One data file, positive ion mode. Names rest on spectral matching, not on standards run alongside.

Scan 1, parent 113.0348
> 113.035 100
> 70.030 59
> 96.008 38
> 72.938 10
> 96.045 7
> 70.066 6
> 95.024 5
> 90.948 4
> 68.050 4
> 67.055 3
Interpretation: [M+H]+ of Uracil (C4H4N2O2); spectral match. O=c1cc[nH]c(=O)[nH]1 Isomers are not excluded. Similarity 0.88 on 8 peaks. RT = 3.6 min CE 40.
Peaks:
  70.030 C3H4NO+ (loss of HNCO)
  95.024 C4H3N2O+ (loss of H2O)
  96.008 C4H2NO2+ (loss of NH3)
  113.035 precursor

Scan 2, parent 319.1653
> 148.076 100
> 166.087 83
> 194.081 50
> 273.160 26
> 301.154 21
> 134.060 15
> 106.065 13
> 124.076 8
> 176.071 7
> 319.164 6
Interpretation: Ion C17H23N2O4+, likely [M+H]+ of C17H22N2O4; structure open. RT = 3.6 min CE 40.
Peaks:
  106.065 C7H8N+
  124.076 C7H10NO+
  134.060 C8H8NO+
  148.076 C9H10NO+
  166.087 C9H12NO2+
  176.071 C10H10NO2+
  194.081 C10H12NO3+
  273.160 C16H21N2O2+ (loss of CH2O2)
  301.154 C17H21N2O3+ (loss of H2O)
  319.164 precursor

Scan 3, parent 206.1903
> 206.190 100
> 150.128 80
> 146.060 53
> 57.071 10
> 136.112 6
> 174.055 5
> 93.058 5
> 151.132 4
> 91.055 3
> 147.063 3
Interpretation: Ion C14H24N+, likely [M+H]+ of C14H23N; structure open. RT = 3.6 min CE 40.
Peaks:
  57.071 C4H9+
  136.112 C9H14N+ (loss of C5H10)
  150.128 C10H16N+ (loss of C4H8)
  206.190 precursor

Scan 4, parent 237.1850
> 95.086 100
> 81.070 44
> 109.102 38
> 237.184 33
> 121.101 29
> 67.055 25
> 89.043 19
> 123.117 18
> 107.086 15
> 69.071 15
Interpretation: Ion C15H25O2+, likely [M+H]+ of C15H24O2; structure open. RT = 3.6 min CE 40.
Peaks:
  67.055 C5H7+
  69.071 C5H9+
  81.070 C6H9+
  95.086 C7H11+
  107.086 C8H11+
  109.102 C8H13+
  121.101 C9H13+
  123.117 C9H15+
  237.184 precursor

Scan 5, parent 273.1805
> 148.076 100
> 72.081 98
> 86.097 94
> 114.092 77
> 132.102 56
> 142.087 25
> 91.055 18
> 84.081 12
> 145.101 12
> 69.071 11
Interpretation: Ion C13H25N2O4+, likely [M+H]+ of C13H24N2O4; structure open. RT = 3.6 min CE 40.
Peaks:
  69.071 C5H9+
  72.081 C4H10N+
  84.081 C5H10N+
  86.097 C5H12N+
  91.055 C7H7+
  114.092 C6H12NO+
  132.102 C6H14NO2+
  142.087 C7H12NO2+
  145.101 C11H13+
  148.076 C9H10NO+

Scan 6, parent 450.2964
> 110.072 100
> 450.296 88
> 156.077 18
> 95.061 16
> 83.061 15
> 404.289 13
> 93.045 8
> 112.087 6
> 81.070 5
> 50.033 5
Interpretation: Ion C24H40N3O5+, likely [M+H]+ of C24H39N3O5; structure open. RT = 3.6 min CE 40.
Peaks:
  81.070 C6H9+
  83.061 C4H7N2+
  93.045 C5H5N2+
  95.061 C5H7N2+
  110.072 C5H8N3+
  112.087 C5H10N3+
  156.077 C6H10N3O2+
  450.296 precursor

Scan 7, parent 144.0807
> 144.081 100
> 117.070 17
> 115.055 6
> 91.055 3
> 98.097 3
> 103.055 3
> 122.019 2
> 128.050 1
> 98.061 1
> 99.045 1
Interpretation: The ion is C10H10N+. RT = 3.7 min CE 40.
Peaks:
  91.055 C7H7+ (loss of C3H3N)
  103.055 C8H7+ (loss of C2H3N)
  115.055 C9H7+ (loss of CH3N)
  117.070 C9H9+ (loss of HCN)
  128.050 C9H6N+ (loss of CH4)
  144.081 precursor

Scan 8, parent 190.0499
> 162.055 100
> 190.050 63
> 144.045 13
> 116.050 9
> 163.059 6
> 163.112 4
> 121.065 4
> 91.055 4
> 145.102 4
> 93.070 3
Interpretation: The ion is C10H8NO3+. This ion alone may not settle the call. RT = 3.7 min CE 40.
Peaks:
  91.055 C7H7+ (loss of C3HNO3)
  116.050 C8H6N+ (loss of C2H2O3)
  144.045 C9H6NO+ (loss of CH2O2)
  162.055 C9H8NO2+ (loss of CO)
  190.050 precursor

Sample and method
Species: Mus musculus
Instrument: ABI Sciex 5600 TripleTOF
Treatment: ovariectomy plus saline injection
Material: Feces
Run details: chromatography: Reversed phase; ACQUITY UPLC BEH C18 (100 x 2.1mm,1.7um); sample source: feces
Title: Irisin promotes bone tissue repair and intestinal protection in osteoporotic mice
